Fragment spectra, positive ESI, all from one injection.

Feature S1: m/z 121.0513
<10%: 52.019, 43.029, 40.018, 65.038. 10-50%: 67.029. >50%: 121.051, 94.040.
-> Putatively Purine (C5H4N4, [M+H]+): c1ncc2nc[nH]c2n1. Belongs to Organoheterocyclic compounds > Imidazopyrimidines. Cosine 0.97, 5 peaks.
Annotated peaks: 121.051: C5H5N4+ (precursor); 94.040: C4H4N3+ loss of HCN; 67.029: C3H3N2+ loss of C2H2N2; 52.019: C3H2N+ loss of C2H3N3; 40.018: C2H2N+ loss of C3H3N3

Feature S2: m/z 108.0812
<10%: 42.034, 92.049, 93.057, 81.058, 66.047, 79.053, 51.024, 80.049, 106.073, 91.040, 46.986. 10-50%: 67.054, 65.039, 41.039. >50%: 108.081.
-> Level 2: 2,6-Dimethylpyridine | C7H9N | [M+H]+ | Cc1cccc(C)n1. Class: Organoheterocyclic compounds / Pyridines and derivatives. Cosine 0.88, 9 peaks.
Annotated peaks: 108.081: C7H10N+ (precursor); 93.057: C6H7N+•; 92.049: C6H6N+ loss of CH4; 80.049: C5H6N+ loss of C2H4; 79.053: C6H7+ loss of CH3N; 67.054: C5H7+ loss of C2H3N; 65.039: C5H5+ loss of C2H5N; 42.034: C2H4N+ loss of C5H6; 41.039: C3H5+ loss of C4H5N

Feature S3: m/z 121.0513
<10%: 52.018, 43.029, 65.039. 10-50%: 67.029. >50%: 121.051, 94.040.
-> Level 2: Purine | C5H4N4 | [M+H]+ | c1ncc2nc[nH]c2n1. Class: Organoheterocyclic compounds / Imidazopyrimidines. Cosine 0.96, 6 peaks.
Annotated peaks: 121.051: C5H5N4+ (precursor); 94.040: C4H4N3+ loss of HCN; 67.029: C3H3N2+ loss of C2H2N2; 52.018: C3H2N+ loss of C2H3N3

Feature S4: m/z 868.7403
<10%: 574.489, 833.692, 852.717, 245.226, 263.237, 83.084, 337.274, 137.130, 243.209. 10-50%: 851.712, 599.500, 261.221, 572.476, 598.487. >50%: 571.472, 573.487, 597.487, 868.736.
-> Level 3: TG 52:6 | C55H94O6 | [M+NH4]+.
Annotated peaks: 868.736: C55H98NO6+ (precursor); 851.712: C55H95O6+ loss of NH3; 597.487: C39H65O4+; 573.487: C37H65O4+; 571.472: C37H63O4+; 337.274: C21H37O3+; 263.237: C18H31O+; 261.221: C18H29O+; 245.226: C18H29+

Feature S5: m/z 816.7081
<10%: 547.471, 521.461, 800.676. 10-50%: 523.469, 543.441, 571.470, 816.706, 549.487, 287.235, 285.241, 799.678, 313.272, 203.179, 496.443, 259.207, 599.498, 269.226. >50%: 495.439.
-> [M+NH4]+ of TG 48:4, C51H90O6 (rule-based lipid annotation).
Annotated peaks: 816.706: C51H94NO6+ (precursor); 800.676: C50H90NO6+ loss of CH4; 799.678: C51H91O6+ loss of NH3; 571.470: C37H63O4+; 549.487: C35H65O4+; 547.471: C35H63O4+; 543.441: C35H59O4+; 495.439: C31H59O4+; 313.272: C19H37O3+; 285.241: C17H33O3+; 269.226: C20H29+; 203.179: C15H23+

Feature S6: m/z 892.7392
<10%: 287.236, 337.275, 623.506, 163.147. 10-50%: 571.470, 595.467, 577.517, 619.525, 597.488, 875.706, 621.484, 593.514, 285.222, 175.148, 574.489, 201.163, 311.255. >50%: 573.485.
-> [M+NH4]+ of TG 54:8, C57H94O6 (rule-based lipid annotation). Sum composition; the individual chains are not resolved.
Annotated peaks: 597.488: C39H65O4+; 593.514: C37H69O5+; 577.517: C37H69O4+; 573.485: C37H65O4+; 571.470: C37H63O4+; 285.222: C20H29O+; 201.163: C15H21+; 175.148: C13H19+; 163.147: C12H19+

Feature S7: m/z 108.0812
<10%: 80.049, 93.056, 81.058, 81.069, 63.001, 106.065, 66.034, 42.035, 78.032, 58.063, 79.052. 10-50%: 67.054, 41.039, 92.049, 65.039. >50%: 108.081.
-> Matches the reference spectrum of 2,6-Dimethylpyridine. Formula C7H9N, ion [M+H]+, structure Cc1cccc(C)n1. Class: Pyridines and derivatives. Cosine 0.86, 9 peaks.
Annotated peaks: 108.081: C7H10N+ (precursor); 93.056: C6H7N+•; 92.049: C6H6N+ loss of CH4; 80.049: C5H6N+ loss of C2H4; 67.054: C5H7+ loss of C2H3N; 65.039: C5H5+ loss of C2H5N; 41.039: C3H5+ loss of C4H5N

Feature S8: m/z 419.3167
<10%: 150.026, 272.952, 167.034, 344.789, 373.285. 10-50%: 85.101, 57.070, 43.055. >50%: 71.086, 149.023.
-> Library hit: Bis(3,5,5-trimethylhexyl) phthalate; C26H42O4; [M+H]+; CC(CCOC(=O)c1ccccc1C(=O)OCCC(C)CC(C)(C)C)CC(C)(C)C. Stereochemistry is not determined. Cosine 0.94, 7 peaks.
Annotated peaks: 167.034: C8H7O4+; 149.023: C8H5O3+; 85.101: C6H13+; 71.086: C5H11+; 57.070: C4H9+; 43.055: C3H7+

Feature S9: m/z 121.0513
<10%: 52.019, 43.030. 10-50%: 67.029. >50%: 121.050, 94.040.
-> Level 2: Purine | C5H4N4 | [M+H]+ | c1ncc2nc[nH]c2n1 Regioisomers cannot be ruled out by MS2. Belongs to Imidazopyrimidines.
Annotated peaks: 121.050: C5H5N4+ (precursor); 94.040: C4H4N3+ loss of HCN; 67.029: C3H3N2+ loss of C2H2N2; 52.019: C3H2N+ loss of C2H3N3

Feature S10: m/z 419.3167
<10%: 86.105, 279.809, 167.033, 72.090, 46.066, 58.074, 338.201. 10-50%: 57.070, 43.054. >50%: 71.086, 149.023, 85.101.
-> C26H42O4, seen as [M+H]+. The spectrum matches Bis(3,5,5-trimethylhexyl) phthalate, CC(CCOC(=O)c1ccccc1C(=O)OCCC(C)CC(C)(C)C)CC(C)(C)C (MSI level 2). No standard was run, so an isomer is possible. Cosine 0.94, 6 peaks.
Annotated peaks: 167.033: C8H7O4+; 149.023: C8H5O3+; 85.101: C6H13+; 71.086: C5H11+; 57.070: C4H9+; 43.054: C3H7+

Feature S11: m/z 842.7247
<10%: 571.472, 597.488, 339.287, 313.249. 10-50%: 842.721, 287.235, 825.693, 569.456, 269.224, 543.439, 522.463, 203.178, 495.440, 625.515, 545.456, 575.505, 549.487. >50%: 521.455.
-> triacylglycerol; TG 50:5; C53H92O6; [M+NH4]+. Only the total of carbons and double bonds is known.
Annotated peaks: 842.721: C53H96NO6+ (precursor); 825.693: C53H93O6+ loss of NH3; 597.488: C39H65O4+; 575.505: C37H67O4+; 571.472: C37H63O4+; 569.456: C37H61O4+; 549.487: C35H65O4+; 545.456: C35H61O4+; 543.439: C35H59O4+; 521.455: C33H61O4+; 495.440: C31H59O4+; 203.178: C15H23+

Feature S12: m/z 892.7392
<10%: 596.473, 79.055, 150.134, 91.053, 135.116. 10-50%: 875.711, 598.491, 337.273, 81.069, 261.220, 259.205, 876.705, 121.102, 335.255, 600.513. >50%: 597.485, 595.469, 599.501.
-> Level 3: TG 54:8 | C57H94O6 | [M+NH4]+. Sum composition; the individual chains are not resolved.
Annotated peaks: 876.705: C56H94NO6+ loss of CH4; 875.711: C57H95O6+ loss of NH3; 600.513: C42H66NO+; 599.501: C39H67O4+; 597.485: C39H65O4+; 595.469: C39H63O4+; 337.273: C21H37O3+; 261.220: C18H29O+; 259.205: C18H27O+; 135.116: C10H15+; 91.053: C7H7+; 81.069: C6H9+; 79.055: C6H7+

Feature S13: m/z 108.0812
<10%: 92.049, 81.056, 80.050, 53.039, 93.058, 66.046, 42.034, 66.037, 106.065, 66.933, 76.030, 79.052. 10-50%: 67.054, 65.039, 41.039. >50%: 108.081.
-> 2,6-Dimethylpyridine, C7H9N, [M+H]+, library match (level 2). SMILES Cc1cccc(C)n1. Belongs to Pyridines and derivatives. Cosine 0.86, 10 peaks.
Annotated peaks: 108.081: C7H10N+ (precursor); 92.049: C6H6N+ loss of CH4; 80.050: C5H6N+ loss of C2H4; 67.054: C5H7+ loss of C2H3N; 65.039: C5H5+ loss of C2H5N; 42.034: C2H4N+ loss of C5H6; 41.039: C3H5+ loss of C4H5N

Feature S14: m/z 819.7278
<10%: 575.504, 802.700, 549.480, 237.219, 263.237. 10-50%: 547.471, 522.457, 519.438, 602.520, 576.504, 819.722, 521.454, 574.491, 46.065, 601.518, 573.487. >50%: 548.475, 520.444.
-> Unassigned.

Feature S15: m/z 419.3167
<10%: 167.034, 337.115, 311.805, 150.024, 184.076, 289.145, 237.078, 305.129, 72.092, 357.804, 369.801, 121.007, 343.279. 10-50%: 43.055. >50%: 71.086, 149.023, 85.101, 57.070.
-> C26H42O4, seen as [M+H]+. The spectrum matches Bis(3,5,5-trimethylhexyl) phthalate, CC(CCOC(=O)c1ccccc1C(=O)OCCC(C)CC(C)(C)C)CC(C)(C)C (MSI level 2). Stereochemistry is not determined. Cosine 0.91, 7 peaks.
Annotated peaks: 167.034: C8H7O4+; 149.023: C8H5O3+; 85.101: C6H13+; 71.086: C5H11+; 57.070: C4H9+; 43.055: C3H7+

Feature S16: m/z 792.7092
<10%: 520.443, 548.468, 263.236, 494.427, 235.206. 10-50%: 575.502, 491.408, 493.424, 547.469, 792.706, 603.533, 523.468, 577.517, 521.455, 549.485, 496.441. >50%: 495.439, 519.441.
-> triacylglycerol; TG 46:2; C49H90O6; [M+NH4]+.
Annotated peaks: 792.706: C49H94NO6+ (precursor); 603.533: C39H71O4+; 577.517: C37H69O4+; 575.502: C37H67O4+; 549.485: C35H65O4+; 548.468: C34H62NO4+; 521.455: C33H61O4+; 519.441: C33H59O4+; 495.439: C31H59O4+; 493.424: C31H57O4+; 491.408: C31H55O4+; 263.236: C18H31O+

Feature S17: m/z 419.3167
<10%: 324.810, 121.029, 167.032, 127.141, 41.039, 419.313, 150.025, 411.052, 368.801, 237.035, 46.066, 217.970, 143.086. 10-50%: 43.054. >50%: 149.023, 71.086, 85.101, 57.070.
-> C26H42O4, seen as [M+H]+. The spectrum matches Bis(3,5,5-trimethylhexyl) phthalate, CC(CCOC(=O)c1ccccc1C(=O)OCCC(C)CC(C)(C)C)CC(C)(C)C (MSI level 2). Could also be Maxacalcitol (C=C1C(=CC=C2CCCC3(C)C2CCC3C(C)OCCC(C)(C)O)CC(O)CC1O). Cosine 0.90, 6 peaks.
Annotated peaks: 419.313: C26H43O4+ (precursor); 149.023: C8H5O3+; 85.101: C6H13+; 71.086: C5H11+; 57.070: C4H9+; 43.054: C3H7+

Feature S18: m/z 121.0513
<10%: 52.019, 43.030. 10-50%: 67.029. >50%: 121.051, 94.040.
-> C5H4N4, seen as [M+H]+. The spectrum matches Purine, c1ncc2nc[nH]c2n1 (MSI level 2). (Organoheterocyclic compounds / Imidazopyrimidines). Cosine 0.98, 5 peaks.
Annotated peaks: 121.051: C5H5N4+ (precursor); 94.040: C4H4N3+ loss of HCN; 67.029: C3H3N2+ loss of C2H2N2

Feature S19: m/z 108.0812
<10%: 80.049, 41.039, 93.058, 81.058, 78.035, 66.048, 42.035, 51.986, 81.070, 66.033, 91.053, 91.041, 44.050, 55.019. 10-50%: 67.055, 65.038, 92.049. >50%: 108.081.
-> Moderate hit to 2,6-Dimethylpyridine, Cc1cccc(C)n1; C7H9N as [M+H]+. The formula is firmer than the structure. (Pyridines and derivatives). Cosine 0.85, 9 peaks.
Annotated peaks: 108.081: C7H10N+ (precursor); 93.058: C6H7N+•; 92.049: C6H6N+ loss of CH4; 80.049: C5H6N+ loss of C2H4; 67.055: C5H7+ loss of C2H3N; 65.038: C5H5+ loss of C2H5N; 42.035: C2H4N+ loss of C5H6; 41.039: C3H5+ loss of C4H5N

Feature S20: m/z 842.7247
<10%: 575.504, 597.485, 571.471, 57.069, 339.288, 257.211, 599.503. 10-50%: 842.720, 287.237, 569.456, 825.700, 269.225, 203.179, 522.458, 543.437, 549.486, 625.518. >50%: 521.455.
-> Lipid: TG 50:5 (C53H92O6, [M+NH4]+). Sum composition; the individual chains are not resolved.
Annotated peaks: 842.720: C53H96NO6+ (precursor); 625.518: C41H69O4+; 599.503: C39H67O4+; 575.504: C37H67O4+; 571.471: C37H63O4+; 569.456: C37H61O4+; 549.486: C35H65O4+; 521.455: C33H61O4+; 339.288: C21H39O3+; 287.237: C20H31O+; 257.211: C15H29O3+; 203.179: C15H23+; 57.069: C4H9+

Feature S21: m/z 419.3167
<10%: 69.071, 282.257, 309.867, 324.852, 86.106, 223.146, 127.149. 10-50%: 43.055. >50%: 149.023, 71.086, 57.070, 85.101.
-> Neutral formula C26H42O4 ([M+H]+); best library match Bis(3,5,5-trimethylhexyl) phthalate, SMILES CC(CCOC(=O)c1ccccc1C(=O)OCCC(C)CC(C)(C)C)CC(C)(C)C. Ambiguous: Maxacalcitol (C=C1C(=CC=C2CCCC3(C)C2CCC3C(C)OCCC(C)(C)O)CC(O)CC1O) fits too. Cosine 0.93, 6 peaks.
Annotated peaks: 149.023: C8H5O3+; 85.101: C6H13+; 71.086: C5H11+; 57.070: C4H9+; 43.055: C3H7+

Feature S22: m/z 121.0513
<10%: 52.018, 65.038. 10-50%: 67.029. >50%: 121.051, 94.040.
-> [M+H]+, C5H4N4, c1ncc2nc[nH]c2n1, Purine [level 2]. (Organoheterocyclic compounds / Imidazopyrimidines). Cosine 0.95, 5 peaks.
Annotated peaks: 121.051: C5H5N4+ (precursor); 94.040: C4H4N3+ loss of HCN; 67.029: C3H3N2+ loss of C2H2N2; 52.018: C3H2N+ loss of C2H3N3

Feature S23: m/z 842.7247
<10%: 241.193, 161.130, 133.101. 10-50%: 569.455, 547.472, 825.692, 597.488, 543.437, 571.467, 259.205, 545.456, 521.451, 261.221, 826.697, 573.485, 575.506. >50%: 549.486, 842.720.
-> [M+NH4]+ of TG 50:5, C53H92O6 (rule-based lipid annotation). Sum composition; the individual chains are not resolved.
Annotated peaks: 842.720: C53H96NO6+ (precursor); 597.488: C39H65O4+; 573.485: C37H65O4+; 569.455: C37H61O4+; 549.486: C35H65O4+; 547.472: C35H63O4+; 545.456: C35H61O4+; 261.221: C18H29O+; 259.205: C18H27O+; 133.101: C10H13+

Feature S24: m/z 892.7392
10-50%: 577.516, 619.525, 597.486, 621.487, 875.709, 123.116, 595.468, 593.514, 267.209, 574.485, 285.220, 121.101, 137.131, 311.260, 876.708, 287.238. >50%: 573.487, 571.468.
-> [M+NH4]+ of TG 54:8, C57H94O6 (rule-based lipid annotation).
Annotated peaks: 876.708: C56H94NO6+ loss of CH4; 875.709: C57H95O6+ loss of NH3; 621.487: C41H65O4+; 597.486: C39H65O4+; 593.514: C37H69O5+; 573.487: C37H65O4+; 311.260: C22H33N+•; 287.238: C20H31O+; 267.209: C20H27+; 123.116: C9H15+; 121.101: C9H13+

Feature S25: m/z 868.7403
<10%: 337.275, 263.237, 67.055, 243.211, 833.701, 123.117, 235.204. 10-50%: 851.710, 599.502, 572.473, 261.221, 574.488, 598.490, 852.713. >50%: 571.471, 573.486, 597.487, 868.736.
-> Lipid: TG 52:6 (C55H94O6, [M+NH4]+). Only the total of carbons and double bonds is known.
Annotated peaks: 868.736: C55H98NO6+ (precursor); 851.710: C55H95O6+ loss of NH3; 833.701: C55H93O5+ loss of H2O + NH3; 599.502: C39H67O4+; 597.487: C39H65O4+; 573.486: C37H65O4+; 571.471: C37H63O4+; 263.237: C18H31O+; 261.221: C18H29O+; 243.211: C18H27+; 123.117: C9H15+; 67.055: C5H7+

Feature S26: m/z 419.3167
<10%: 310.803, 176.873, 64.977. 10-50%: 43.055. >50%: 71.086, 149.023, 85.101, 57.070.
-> Putatively Bis(3,5,5-trimethylhexyl) phthalate (C26H42O4, [M+H]+): CC(CCOC(=O)c1ccccc1C(=O)OCCC(C)CC(C)(C)C)CC(C)(C)C Alternative with the same formula: Maxacalcitol (C=C1C(=CC=C2CCCC3(C)C2CCC3C(C)OCCC(C)(C)O)CC(O)CC1O). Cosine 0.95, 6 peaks.
Annotated peaks: 149.023: C8H5O3+; 85.101: C6H13+; 71.086: C5H11+; 57.070: C4H9+; 43.055: C3H7+

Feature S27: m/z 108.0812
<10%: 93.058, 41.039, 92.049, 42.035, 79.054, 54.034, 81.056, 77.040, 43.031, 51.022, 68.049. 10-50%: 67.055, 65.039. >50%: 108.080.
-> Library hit: 2,6-Dimethylpyridine; C7H9N; [M+H]+; Cc1cccc(C)n1. Could also be 3,5-Dimethylpyridine (Cc1cncc(C)c1). Belongs to Pyridines and derivatives. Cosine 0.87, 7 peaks.
Annotated peaks: 108.080: C7H10N+ (precursor); 93.058: C6H7N+•; 92.049: C6H6N+ loss of CH4; 79.054: C6H7+ loss of CH3N; 67.055: C5H7+ loss of C2H3N; 65.039: C5H5+ loss of C2H5N; 41.039: C3H5+ loss of C4H5N

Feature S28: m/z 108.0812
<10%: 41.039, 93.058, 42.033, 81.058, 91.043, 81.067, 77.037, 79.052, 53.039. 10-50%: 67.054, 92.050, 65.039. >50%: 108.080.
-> [M+H]+, C7H9N, c1ccc(C)nc1C, 2,6-Dimethylpyridine [level 2] A positional isomer or stereoisomer could give the same spectrum. Class: Organoheterocyclic compounds > Pyridines and derivatives. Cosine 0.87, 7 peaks.
Annotated peaks: 108.080: C7H10N+ (precursor); 93.058: C6H7N+•; 92.050: C6H6N+ loss of CH4; 67.054: C5H7+ loss of C2H3N; 65.039: C5H5+ loss of C2H5N; 42.033: C2H4N+ loss of C5H6; 41.039: C3H5+ loss of C4H5N

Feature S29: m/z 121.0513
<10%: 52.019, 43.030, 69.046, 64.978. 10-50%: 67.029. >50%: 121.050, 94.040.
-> [M+H]+, C5H4N4, c1ncc2nc[nH]c2n1, Purine [level 2] A positional isomer or stereoisomer could give the same spectrum. Belongs to Organoheterocyclic compounds / Imidazopyrimidines. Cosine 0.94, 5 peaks.
Annotated peaks: 121.050: C5H5N4+ (precursor); 94.040: C4H4N3+ loss of HCN; 67.029: C3H3N2+ loss of C2H2N2; 52.019: C3H2N+ loss of C2H3N3

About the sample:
Species: Homo sapiens
Acquired on: 6545 Q-TOF LC/MS
Dose: 30 uL injection
Study: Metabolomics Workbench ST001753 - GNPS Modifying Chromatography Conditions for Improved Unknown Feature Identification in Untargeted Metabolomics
Keywords: GNPS
